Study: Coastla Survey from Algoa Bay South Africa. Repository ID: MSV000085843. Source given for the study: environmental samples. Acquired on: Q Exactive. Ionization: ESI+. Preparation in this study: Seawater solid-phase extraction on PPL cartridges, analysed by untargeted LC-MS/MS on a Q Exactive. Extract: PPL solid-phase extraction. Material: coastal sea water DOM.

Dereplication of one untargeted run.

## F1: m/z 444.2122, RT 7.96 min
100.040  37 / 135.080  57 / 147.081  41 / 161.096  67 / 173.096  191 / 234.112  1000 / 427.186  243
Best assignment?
Composition C23H30N3O6+; not identified further. Likely class: Benzene and substituted derivatives.
Peak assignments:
m/z 427.186 C23H27N2O6+ (loss of NH3)
m/z 234.112 C13H16NO3+
m/z 173.096 C12H13O+
m/z 161.096 C11H13O+
m/z 147.081 C10H11O+
m/z 135.080 C9H11O+

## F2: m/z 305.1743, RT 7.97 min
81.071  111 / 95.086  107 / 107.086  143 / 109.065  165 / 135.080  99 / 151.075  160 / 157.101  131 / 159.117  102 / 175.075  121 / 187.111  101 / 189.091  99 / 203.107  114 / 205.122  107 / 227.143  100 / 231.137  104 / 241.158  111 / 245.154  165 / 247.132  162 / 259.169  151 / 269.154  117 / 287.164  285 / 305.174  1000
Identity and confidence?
Composition C18H25O4+; not identified further.
Peak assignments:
m/z 305.174 precursor
m/z 287.164 C18H23O3+ (loss of H2O)
m/z 269.154 C18H21O2+ (loss of 2 H2O)
m/z 245.154 C16H21O2+ (loss of C2H4O2)
m/z 241.158 C17H21O+ (loss of CH2O2 + H2O)
m/z 227.143 C16H19O+ (loss of C2H6O3)
m/z 205.122 C13H17O2+
m/z 203.107 C13H15O2+
m/z 189.091 C12H13O2+
m/z 187.111 C13H15O+
m/z 175.075 C11H11O2+
m/z 159.117 C12H15+
m/z 157.101 C12H13+
m/z 151.075 C9H11O2+
m/z 135.080 C9H11O+
m/z 109.065 C7H9O+
m/z 107.086 C8H11+
m/z 95.086 C7H11+
m/z 81.071 C6H9+

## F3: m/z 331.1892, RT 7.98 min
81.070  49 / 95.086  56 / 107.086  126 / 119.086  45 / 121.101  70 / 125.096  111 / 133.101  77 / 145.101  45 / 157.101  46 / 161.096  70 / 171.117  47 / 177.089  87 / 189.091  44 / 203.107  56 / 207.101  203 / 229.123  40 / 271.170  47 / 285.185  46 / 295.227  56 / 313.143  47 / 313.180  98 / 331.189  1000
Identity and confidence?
No confident match or formula.

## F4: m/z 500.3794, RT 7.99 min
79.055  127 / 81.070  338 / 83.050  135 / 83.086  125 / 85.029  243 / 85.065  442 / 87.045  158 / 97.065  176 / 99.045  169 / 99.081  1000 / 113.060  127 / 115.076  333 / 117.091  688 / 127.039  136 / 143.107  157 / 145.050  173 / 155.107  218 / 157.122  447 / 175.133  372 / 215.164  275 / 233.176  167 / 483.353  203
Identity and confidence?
C24H54NO9+; most likely C24H50O9 as [M+NH4]+. No structure assigned. Likely class: Organooxygen compounds.
Structure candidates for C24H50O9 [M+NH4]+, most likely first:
PPG (8), CC(O)COC(C)COC(C)COC(C)COC(C)COC(C)COC(C)COC(C)CO (13%)
OCCCOCCCOCCCOCCCOCCCOCCCOCCCOCCCO (6%)
none of these (81%)
Peak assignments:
m/z 483.353 C24H51O9+ (loss of NH3)
m/z 233.176 C12H25O4+
m/z 215.164 C12H23O3+
m/z 175.133 C9H19O3+
m/z 157.122 C9H17O2+
m/z 155.107 C9H15O2+
m/z 145.050 C6H9O4+
m/z 143.107 C8H15O2+
m/z 127.039 C6H7O3+
m/z 117.091 C6H13O2+
m/z 115.076 C6H11O2+
m/z 113.060 C6H9O2+
m/z 99.081 C6H11O+
m/z 99.045 C5H7O2+
m/z 97.065 C6H9O+
m/z 87.045 C4H7O2+
m/z 85.065 C5H9O+
m/z 85.029 C4H5O2+
m/z 83.086 C6H11+
m/z 83.050 C5H7O+
m/z 81.070 C6H9+
m/z 79.055 C6H7+

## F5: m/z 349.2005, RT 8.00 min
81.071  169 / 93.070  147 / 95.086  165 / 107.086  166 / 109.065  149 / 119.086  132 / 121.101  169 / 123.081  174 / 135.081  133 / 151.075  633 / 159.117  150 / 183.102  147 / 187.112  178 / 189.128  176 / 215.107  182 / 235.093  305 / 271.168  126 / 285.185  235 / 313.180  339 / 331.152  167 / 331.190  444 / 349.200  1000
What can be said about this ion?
Composition C20H29O5+; not identified further.
Peak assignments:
m/z 349.200 precursor
m/z 331.190 C20H27O4+ (loss of H2O)
m/z 313.180 C20H25O3+ (loss of 2 H2O)
m/z 285.185 C19H25O2+ (loss of CH2O2 + H2O)
m/z 215.107 C14H15O2+
m/z 189.128 C13H17O+
m/z 187.112 C13H15O+
m/z 183.102 C10H15O3+
m/z 159.117 C12H15+
m/z 151.075 C9H11O2+
m/z 135.081 C9H11O+
m/z 123.081 C8H11O+
m/z 121.101 C9H13+
m/z 119.086 C9H11+
m/z 109.065 C7H9O+
m/z 107.086 C8H11+
m/z 95.086 C7H11+
m/z 93.070 C7H9+
m/z 81.071 C6H9+

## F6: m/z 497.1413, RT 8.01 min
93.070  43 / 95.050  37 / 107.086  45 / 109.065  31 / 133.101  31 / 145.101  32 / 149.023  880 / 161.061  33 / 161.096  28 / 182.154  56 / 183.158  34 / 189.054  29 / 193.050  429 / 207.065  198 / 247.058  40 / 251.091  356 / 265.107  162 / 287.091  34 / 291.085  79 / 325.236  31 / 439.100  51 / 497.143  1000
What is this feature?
C24H26NaO10+; most likely C24H26O10 as [M+Na]+. No structure assigned.
Peak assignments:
m/z 497.143 precursor
m/z 439.100 C21H20NaO9+ (loss of C3H6O)
m/z 291.085 C13H16NaO6+
m/z 265.107 C14H17O5+
m/z 251.091 C13H15O5+
m/z 247.058 C11H12NaO5+
m/z 207.065 C11H11O4+
m/z 193.050 C10H9O4+
m/z 149.023 C8H5O3+
m/z 107.086 C8H11+
m/z 95.050 C6H7O+
m/z 93.070 C7H9+

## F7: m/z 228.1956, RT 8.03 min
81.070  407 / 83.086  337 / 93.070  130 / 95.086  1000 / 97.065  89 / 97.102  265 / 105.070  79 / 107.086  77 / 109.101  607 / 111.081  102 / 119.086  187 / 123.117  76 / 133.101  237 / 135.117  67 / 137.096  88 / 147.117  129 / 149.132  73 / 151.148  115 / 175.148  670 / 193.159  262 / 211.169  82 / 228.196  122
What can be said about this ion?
Composition C13H26NO2+; not identified further.
Peak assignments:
m/z 228.196 precursor
m/z 211.169 C13H23O2+ (loss of NH3)
m/z 193.159 C13H21O+ (loss of H2O + NH3)
m/z 175.148 C13H19+ (loss of 2 H2O + NH3)
m/z 151.148 C11H19+ (loss of C2H7NO2)
m/z 149.132 C11H17+ (loss of C2H9NO2)
m/z 147.117 C11H15+ (loss of C2H11NO2)
m/z 135.117 C10H15+ (loss of C3H11NO2)
m/z 133.101 C10H13+ (loss of C3H13NO2)
m/z 123.117 C9H15+
m/z 119.086 C9H11+
m/z 111.081 C7H11O+
m/z 109.101 C8H13+
m/z 107.086 C8H11+
m/z 105.070 C8H9+
m/z 97.102 C7H13+
m/z 97.065 C6H9O+
m/z 95.086 C7H11+
m/z 93.070 C7H9+
m/z 83.086 C6H11+
m/z 81.070 C6H9+

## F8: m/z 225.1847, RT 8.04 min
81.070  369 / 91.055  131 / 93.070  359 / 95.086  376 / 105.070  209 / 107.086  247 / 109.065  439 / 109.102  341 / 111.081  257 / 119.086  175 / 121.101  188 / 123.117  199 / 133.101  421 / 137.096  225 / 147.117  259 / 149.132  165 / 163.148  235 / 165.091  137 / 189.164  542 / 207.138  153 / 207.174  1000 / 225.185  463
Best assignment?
Composition C14H25O2+; not identified further.
Peak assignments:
m/z 225.185 precursor
m/z 207.174 C14H23O+ (loss of H2O)
m/z 189.164 C14H21+ (loss of 2 H2O)
m/z 163.148 C12H19+ (loss of C2H6O2)
m/z 149.132 C11H17+ (loss of C3H8O2)
m/z 147.117 C11H15+ (loss of C3H10O2)
m/z 137.096 C9H13O+ (loss of C5H12O)
m/z 123.117 C9H15+
m/z 121.101 C9H13+
m/z 119.086 C9H11+
m/z 111.081 C7H11O+
m/z 109.102 C8H13+
m/z 109.065 C7H9O+
m/z 107.086 C8H11+
m/z 105.070 C8H9+
m/z 95.086 C7H11+
m/z 93.070 C7H9+
m/z 91.055 C7H7+
m/z 81.070 C6H9+

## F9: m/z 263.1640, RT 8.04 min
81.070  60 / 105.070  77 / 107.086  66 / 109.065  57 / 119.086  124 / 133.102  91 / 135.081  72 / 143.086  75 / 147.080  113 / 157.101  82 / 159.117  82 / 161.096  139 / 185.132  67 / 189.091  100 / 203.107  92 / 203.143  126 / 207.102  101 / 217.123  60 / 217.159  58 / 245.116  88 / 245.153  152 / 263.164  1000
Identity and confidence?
Composition C16H23O3+; not identified further.
Peak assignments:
m/z 263.164 precursor
m/z 245.153 C16H21O2+ (loss of H2O)
m/z 217.159 C15H21O+ (loss of CH2O2)
m/z 217.123 C14H17O2+ (loss of C2H6O)
m/z 207.102 C12H15O3+ (loss of C4H8)
m/z 203.143 C14H19O+ (loss of C2H4O2)
m/z 203.107 C13H15O2+ (loss of C3H8O)
m/z 189.091 C12H13O2+ (loss of C4H10O)
m/z 185.132 C14H17+ (loss of C2H6O3)
m/z 161.096 C11H13O+
m/z 159.117 C12H15+
m/z 157.101 C12H13+
m/z 147.080 C10H11O+
m/z 143.086 C11H11+
m/z 135.081 C9H11O+
m/z 133.102 C10H13+
m/z 119.086 C9H11+
m/z 109.065 C7H9O+
m/z 107.086 C8H11+
m/z 105.070 C8H9+
m/z 81.070 C6H9+

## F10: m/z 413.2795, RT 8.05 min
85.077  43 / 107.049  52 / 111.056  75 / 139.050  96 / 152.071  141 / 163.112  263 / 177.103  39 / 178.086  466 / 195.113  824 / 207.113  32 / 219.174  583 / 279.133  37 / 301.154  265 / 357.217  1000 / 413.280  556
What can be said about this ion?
C25H37N2O3+; most likely C25H36N2O3 as [M+H]+. No structure assigned.
Peak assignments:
m/z 413.280 precursor
m/z 357.217 C21H29N2O3+ (loss of C4H8)
m/z 301.154 C17H21N2O3+
m/z 219.174 C15H23O+
m/z 195.113 C10H15N2O2+
m/z 178.086 C10H12NO2+
m/z 163.112 C11H15O+
m/z 152.071 C8H10NO2+
m/z 139.050 C6H7N2O2+
m/z 111.056 C5H7N2O+
m/z 107.049 C7H7O+
m/z 85.077 C4H9N2+

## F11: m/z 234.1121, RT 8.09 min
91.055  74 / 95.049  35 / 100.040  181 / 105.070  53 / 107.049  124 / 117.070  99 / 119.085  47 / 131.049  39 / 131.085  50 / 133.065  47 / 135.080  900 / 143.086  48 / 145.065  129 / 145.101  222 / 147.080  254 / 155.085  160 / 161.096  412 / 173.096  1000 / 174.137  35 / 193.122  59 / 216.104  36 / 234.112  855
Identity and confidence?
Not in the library, but it fragments like Metaxalone (Cc1cc(C)cc(OCC2CNC(=O)O2)c1) offset by +12.0000 = +C. 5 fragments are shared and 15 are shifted. So [M+H]+ of C13H15NO3. The link is tentative.
Peak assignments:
m/z 234.112 precursor
m/z 173.096 C12H13O+ (loss of CH3NO2)
m/z 161.096 C11H13O+ (loss of C2H3NO2)
m/z 155.085 C12H11+ (loss of CH5NO3)
m/z 147.080 C10H11O+ (loss of C3H5NO2)
m/z 145.101 C11H13+ (loss of C2H3NO3)
m/z 145.065 C10H9O+ (loss of C3H7NO2)
m/z 143.086 C11H11+ (loss of C2H5NO3)
m/z 135.080 C9H11O+ (loss of C4H5NO2)
m/z 131.085 C10H11+
m/z 131.049 C9H7O+
m/z 119.085 C9H11+
m/z 117.070 C9H9+
m/z 107.049 C7H7O+
m/z 105.070 C8H9+
m/z 100.040 C4H6NO2+
m/z 95.049 C6H7O+
m/z 91.055 C7H7+

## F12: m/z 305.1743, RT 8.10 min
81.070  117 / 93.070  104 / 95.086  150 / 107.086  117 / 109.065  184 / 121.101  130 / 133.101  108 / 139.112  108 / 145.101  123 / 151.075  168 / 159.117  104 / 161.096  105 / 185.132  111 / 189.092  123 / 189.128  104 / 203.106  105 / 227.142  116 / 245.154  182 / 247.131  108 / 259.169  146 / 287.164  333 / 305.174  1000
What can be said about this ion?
Composition C18H25O4+; not identified further.
Peak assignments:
m/z 305.174 precursor
m/z 287.164 C18H23O3+ (loss of H2O)
m/z 259.169 C17H23O2+ (loss of CH2O2)
m/z 245.154 C16H21O2+ (loss of C2H4O2)
m/z 203.106 C13H15O2+
m/z 189.128 C13H17O+
m/z 189.092 C12H13O2+
m/z 185.132 C14H17+
m/z 161.096 C11H13O+
m/z 159.117 C12H15+
m/z 151.075 C9H11O2+
m/z 145.101 C11H13+
m/z 139.112 C9H15O+
m/z 133.101 C10H13+
m/z 121.101 C9H13+
m/z 109.065 C7H9O+
m/z 107.086 C8H11+
m/z 95.086 C7H11+
m/z 93.070 C7H9+
m/z 81.070 C6H9+

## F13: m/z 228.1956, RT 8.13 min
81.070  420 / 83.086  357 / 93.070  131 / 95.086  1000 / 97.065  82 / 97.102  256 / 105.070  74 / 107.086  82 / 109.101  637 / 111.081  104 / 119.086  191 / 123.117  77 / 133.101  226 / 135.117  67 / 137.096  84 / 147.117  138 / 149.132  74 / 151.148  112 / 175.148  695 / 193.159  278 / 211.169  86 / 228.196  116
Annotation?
Composition C13H26NO2+; not identified further. Likely class: Fatty Acyls.
Peak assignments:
m/z 228.196 precursor
m/z 211.169 C13H23O2+ (loss of NH3)
m/z 193.159 C13H21O+ (loss of H2O + NH3)
m/z 175.148 C13H19+ (loss of 2 H2O + NH3)
m/z 151.148 C11H19+ (loss of C2H7NO2)
m/z 149.132 C11H17+ (loss of C2H9NO2)
m/z 147.117 C11H15+ (loss of C2H11NO2)
m/z 135.117 C10H15+ (loss of C3H11NO2)
m/z 133.101 C10H13+ (loss of C3H13NO2)
m/z 123.117 C9H15+
m/z 119.086 C9H11+
m/z 111.081 C7H11O+
m/z 109.101 C8H13+
m/z 107.086 C8H11+
m/z 105.070 C8H9+
m/z 97.102 C7H13+
m/z 97.065 C6H9O+
m/z 95.086 C7H11+
m/z 93.070 C7H9+
m/z 83.086 C6H11+
m/z 81.070 C6H9+

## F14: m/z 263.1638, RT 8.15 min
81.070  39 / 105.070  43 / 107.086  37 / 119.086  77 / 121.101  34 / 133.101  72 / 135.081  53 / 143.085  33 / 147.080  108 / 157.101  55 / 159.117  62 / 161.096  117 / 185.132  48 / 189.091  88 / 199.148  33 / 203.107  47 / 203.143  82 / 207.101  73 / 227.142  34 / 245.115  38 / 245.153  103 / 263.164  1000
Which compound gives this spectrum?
Composition C16H23O3+; not identified further.
Peak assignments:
m/z 263.164 precursor
m/z 207.101 C12H15O3+ (loss of C4H8)
m/z 203.143 C14H19O+ (loss of C2H4O2)
m/z 203.107 C13H15O2+ (loss of C3H8O)
m/z 199.148 C15H19+ (loss of CH2O2 + H2O)
m/z 189.091 C12H13O2+ (loss of C4H10O)
m/z 185.132 C14H17+ (loss of C2H6O3)
m/z 161.096 C11H13O+
m/z 159.117 C12H15+
m/z 157.101 C12H13+
m/z 147.080 C10H11O+
m/z 143.085 C11H11+
m/z 135.081 C9H11O+
m/z 133.101 C10H13+
m/z 121.101 C9H13+
m/z 119.086 C9H11+
m/z 107.086 C8H11+
m/z 105.070 C8H9+
m/z 81.070 C6H9+

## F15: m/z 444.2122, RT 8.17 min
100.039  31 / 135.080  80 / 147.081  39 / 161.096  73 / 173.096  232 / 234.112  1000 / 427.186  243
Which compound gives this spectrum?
Composition C23H30N3O6+; not identified further.
Peak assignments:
m/z 427.186 C23H27N2O6+ (loss of NH3)
m/z 234.112 C13H16NO3+
m/z 173.096 C12H13O+
m/z 161.096 C11H13O+
m/z 135.080 C9H11O+

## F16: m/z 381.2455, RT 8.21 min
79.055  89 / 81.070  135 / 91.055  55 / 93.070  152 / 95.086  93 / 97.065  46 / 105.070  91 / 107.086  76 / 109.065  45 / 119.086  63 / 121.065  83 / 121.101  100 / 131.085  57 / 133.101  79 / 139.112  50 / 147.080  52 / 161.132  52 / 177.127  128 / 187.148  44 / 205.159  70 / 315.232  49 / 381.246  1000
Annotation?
Precursor ion composition C22H37O3S+; no structure assigned.
Peak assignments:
m/z 381.246 precursor
m/z 315.232 C21H31O2+ (loss of CH6OS)
m/z 205.159 C14H21O+
m/z 187.148 C14H19+
m/z 177.127 C12H17O+
m/z 161.132 C12H17+
m/z 147.080 C10H11O+
m/z 139.112 C9H15O+
m/z 133.101 C10H13+
m/z 131.085 C10H11+
m/z 121.101 C9H13+
m/z 121.065 C8H9O+
m/z 119.086 C9H11+
m/z 109.065 C7H9O+
m/z 107.086 C8H11+
m/z 105.070 C8H9+
m/z 97.065 C6H9O+
m/z 95.086 C7H11+
m/z 93.070 C7H9+
m/z 91.055 C7H7+
m/z 81.070 C6H9+
m/z 79.055 C6H7+

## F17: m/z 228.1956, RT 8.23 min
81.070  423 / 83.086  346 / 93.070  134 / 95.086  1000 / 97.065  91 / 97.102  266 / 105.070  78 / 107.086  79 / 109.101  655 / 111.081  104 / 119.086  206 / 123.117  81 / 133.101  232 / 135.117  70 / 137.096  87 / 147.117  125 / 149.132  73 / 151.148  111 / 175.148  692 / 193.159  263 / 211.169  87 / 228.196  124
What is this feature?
Composition C13H26NO2+; not identified further. Likely class: Fatty Acyls.
Peak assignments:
m/z 228.196 precursor
m/z 211.169 C13H23O2+ (loss of NH3)
m/z 193.159 C13H21O+ (loss of H2O + NH3)
m/z 175.148 C13H19+ (loss of 2 H2O + NH3)
m/z 151.148 C11H19+ (loss of C2H7NO2)
m/z 149.132 C11H17+ (loss of C2H9NO2)
m/z 147.117 C11H15+ (loss of C2H11NO2)
m/z 135.117 C10H15+ (loss of C3H11NO2)
m/z 133.101 C10H13+ (loss of C3H13NO2)
m/z 123.117 C9H15+
m/z 119.086 C9H11+
m/z 111.081 C7H11O+
m/z 109.101 C8H13+
m/z 107.086 C8H11+
m/z 105.070 C8H9+
m/z 97.102 C7H13+
m/z 97.065 C6H9O+
m/z 95.086 C7H11+
m/z 93.070 C7H9+
m/z 83.086 C6H11+
m/z 81.070 C6H9+

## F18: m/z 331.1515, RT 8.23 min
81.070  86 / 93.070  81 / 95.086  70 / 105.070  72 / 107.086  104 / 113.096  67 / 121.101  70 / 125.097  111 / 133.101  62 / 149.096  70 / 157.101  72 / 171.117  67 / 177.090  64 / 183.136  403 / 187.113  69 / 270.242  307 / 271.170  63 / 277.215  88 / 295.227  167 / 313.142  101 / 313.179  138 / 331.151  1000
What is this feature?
C17H24NaO5+; most likely C17H24O5 as [M+Na]+. No structure assigned. Likely class: Benzene and substituted derivatives.
Peak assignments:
m/z 331.151 precursor
m/z 313.142 C17H22NaO4+ (loss of H2O)
m/z 187.113 C13H15O+
m/z 183.136 C9H20NaO2+
m/z 177.090 C9H14NaO2+
m/z 171.117 C13H15+
m/z 157.101 C12H13+
m/z 149.096 C10H13O+
m/z 133.101 C10H13+
m/z 125.097 C8H13O+
m/z 121.101 C9H13+
m/z 113.096 C7H13O+
m/z 107.086 C8H11+
m/z 105.070 C8H9+
m/z 95.086 C7H11+
m/z 93.070 C7H9+
m/z 81.070 C6H9+

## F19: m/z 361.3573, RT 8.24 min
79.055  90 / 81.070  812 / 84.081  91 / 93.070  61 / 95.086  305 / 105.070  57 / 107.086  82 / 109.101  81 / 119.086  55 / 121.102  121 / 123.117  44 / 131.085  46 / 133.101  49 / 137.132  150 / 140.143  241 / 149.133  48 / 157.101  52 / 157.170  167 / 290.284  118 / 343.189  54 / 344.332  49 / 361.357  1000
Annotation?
C24H45N2+; most likely C24H44N2 as [M+H]+. No structure assigned.
Structure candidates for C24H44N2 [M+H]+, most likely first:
CC(C)=CCCC(C)=CCCC(C)=CCN(CC=C(C)C)CCCCN (in silico) (21%)
none of these (79%)
Peak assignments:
m/z 361.357 precursor
m/z 344.332 C24H42N+ (loss of NH3)
m/z 157.170 C9H21N2+
m/z 157.101 C12H13+
m/z 149.133 C11H17+
m/z 140.143 C9H18N+
m/z 137.132 C10H17+
m/z 133.101 C10H13+
m/z 131.085 C10H11+
m/z 123.117 C9H15+
m/z 121.102 C9H13+
m/z 119.086 C9H11+
m/z 109.101 C8H13+
m/z 107.086 C8H11+
m/z 105.070 C8H9+
m/z 95.086 C7H11+
m/z 93.070 C7H9+
m/z 84.081 C5H10N+
m/z 81.070 C6H9+
m/z 79.055 C6H7+

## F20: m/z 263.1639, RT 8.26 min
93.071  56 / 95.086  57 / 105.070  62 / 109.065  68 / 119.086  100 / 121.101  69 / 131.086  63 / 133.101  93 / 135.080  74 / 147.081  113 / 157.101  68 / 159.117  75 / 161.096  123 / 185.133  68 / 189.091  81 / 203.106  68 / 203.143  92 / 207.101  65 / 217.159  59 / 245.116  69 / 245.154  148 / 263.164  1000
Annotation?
Composition C16H23O3+; not identified further.
Peak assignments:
m/z 263.164 precursor
m/z 245.154 C16H21O2+ (loss of H2O)
m/z 217.159 C15H21O+ (loss of CH2O2)
m/z 207.101 C12H15O3+ (loss of C4H8)
m/z 203.143 C14H19O+ (loss of C2H4O2)
m/z 189.091 C12H13O2+ (loss of C4H10O)
m/z 185.133 C14H17+ (loss of C2H6O3)
m/z 161.096 C11H13O+
m/z 159.117 C12H15+
m/z 157.101 C12H13+
m/z 147.081 C10H11O+
m/z 135.080 C9H11O+
m/z 133.101 C10H13+
m/z 131.086 C10H11+
m/z 121.101 C9H13+
m/z 119.086 C9H11+
m/z 109.065 C7H9O+
m/z 105.070 C8H9+
m/z 95.086 C7H11+
m/z 93.071 C7H9+

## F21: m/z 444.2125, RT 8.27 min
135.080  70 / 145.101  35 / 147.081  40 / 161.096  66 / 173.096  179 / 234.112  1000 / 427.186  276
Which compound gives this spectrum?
Composition C23H30N3O6+; not identified further. Likely class: Benzene and substituted derivatives.
Peak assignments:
m/z 427.186 C23H27N2O6+ (loss of NH3)
m/z 234.112 C13H16NO3+
m/z 173.096 C12H13O+
m/z 161.096 C11H13O+
m/z 147.081 C10H11O+
m/z 135.080 C9H11O+

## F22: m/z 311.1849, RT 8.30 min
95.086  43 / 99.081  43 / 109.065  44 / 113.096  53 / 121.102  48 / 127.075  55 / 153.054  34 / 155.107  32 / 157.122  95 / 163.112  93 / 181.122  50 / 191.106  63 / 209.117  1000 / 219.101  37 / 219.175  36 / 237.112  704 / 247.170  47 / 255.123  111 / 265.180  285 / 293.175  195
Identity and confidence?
Composition C17H27O5+; not identified further.
Peak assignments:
m/z 293.175 C17H25O4+ (loss of H2O)
m/z 265.180 C16H25O3+ (loss of CH2O2)
m/z 255.123 C13H19O5+ (loss of C4H8)
m/z 247.170 C16H23O2+ (loss of CH2O2 + H2O)
m/z 237.112 C13H17O4+ (loss of C4H10O)
m/z 209.117 C12H17O3+
m/z 191.106 C12H15O2+
m/z 181.122 C11H17O2+
m/z 163.112 C11H15O+
m/z 157.122 C9H17O2+
m/z 127.075 C7H11O2+
m/z 121.102 C9H13+
m/z 113.096 C7H13O+
m/z 109.065 C7H9O+
m/z 99.081 C6H11O+
m/z 95.086 C7H11+

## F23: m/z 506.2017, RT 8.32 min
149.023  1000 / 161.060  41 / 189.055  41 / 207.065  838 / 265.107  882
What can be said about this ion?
C25H32NO10+; most likely C25H28O10 as [M+NH4]+. No structure assigned. Likely class: Carboxylic acids and derivatives.
Structure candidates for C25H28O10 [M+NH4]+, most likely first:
CC(O)COC(=O)c1ccc(C(=O)OCC(C)OC(=O)c2ccc(C(=O)OCC(C)O)cc2)cc1 (6%)
CC(O)COC(=O)c1ccccc1C(=O)OCC(C)OC(=O)c1ccccc1C(=O)OCC(C)O (in silico) (4%)
none of these (90%)
Peak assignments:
m/z 265.107 C14H17O5+
m/z 207.065 C11H11O4+
m/z 189.055 C11H9O3+
m/z 161.060 C10H9O2+
m/z 149.023 C8H5O3+

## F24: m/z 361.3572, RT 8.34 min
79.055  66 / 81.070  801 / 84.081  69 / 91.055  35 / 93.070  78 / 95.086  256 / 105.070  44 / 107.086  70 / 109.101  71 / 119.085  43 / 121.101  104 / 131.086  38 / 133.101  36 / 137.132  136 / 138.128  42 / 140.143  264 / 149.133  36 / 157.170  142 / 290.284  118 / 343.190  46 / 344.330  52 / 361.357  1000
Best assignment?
C24H45N2+; most likely C24H44N2 as [M+H]+. No structure assigned.
Structure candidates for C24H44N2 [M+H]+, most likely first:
CC(C)=CCCC(C)=CCCC(C)=CCN(CC=C(C)C)CCCCN (in silico) (21%)
none of these (79%)
Peak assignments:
m/z 361.357 precursor
m/z 290.284 C20H36N+ (loss of C4H9N)
m/z 157.170 C9H21N2+
m/z 149.133 C11H17+
m/z 140.143 C9H18N+
m/z 138.128 C9H16N+
m/z 137.132 C10H17+
m/z 133.101 C10H13+
m/z 131.086 C10H11+
m/z 121.101 C9H13+
m/z 119.085 C9H11+
m/z 109.101 C8H13+
m/z 107.086 C8H11+
m/z 105.070 C8H9+
m/z 95.086 C7H11+
m/z 93.070 C7H9+
m/z 91.055 C7H7+
m/z 84.081 C5H10N+
m/z 81.070 C6H9+
m/z 79.055 C6H7+

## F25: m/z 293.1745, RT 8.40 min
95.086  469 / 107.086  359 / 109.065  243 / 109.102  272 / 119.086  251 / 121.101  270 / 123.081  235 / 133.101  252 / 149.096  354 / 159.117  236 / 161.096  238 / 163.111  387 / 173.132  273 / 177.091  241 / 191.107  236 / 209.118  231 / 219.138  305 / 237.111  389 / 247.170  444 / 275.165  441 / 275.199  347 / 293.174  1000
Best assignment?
Composition C17H25O4+; not identified further.
Peak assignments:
m/z 293.174 precursor
m/z 275.165 C17H23O3+ (loss of H2O)
m/z 247.170 C16H23O2+ (loss of CH2O2)
m/z 219.138 C14H19O2+ (loss of C3H6O2)
m/z 209.118 C12H17O3+ (loss of C5H8O)
m/z 191.107 C12H15O2+
m/z 177.091 C11H13O2+
m/z 173.132 C13H17+
m/z 163.111 C11H15O+
m/z 161.096 C11H13O+
m/z 159.117 C12H15+
m/z 149.096 C10H13O+
m/z 133.101 C10H13+
m/z 123.081 C8H11O+
m/z 121.101 C9H13+
m/z 119.086 C9H11+
m/z 109.102 C8H13+
m/z 109.065 C7H9O+
m/z 107.086 C8H11+
m/z 95.086 C7H11+
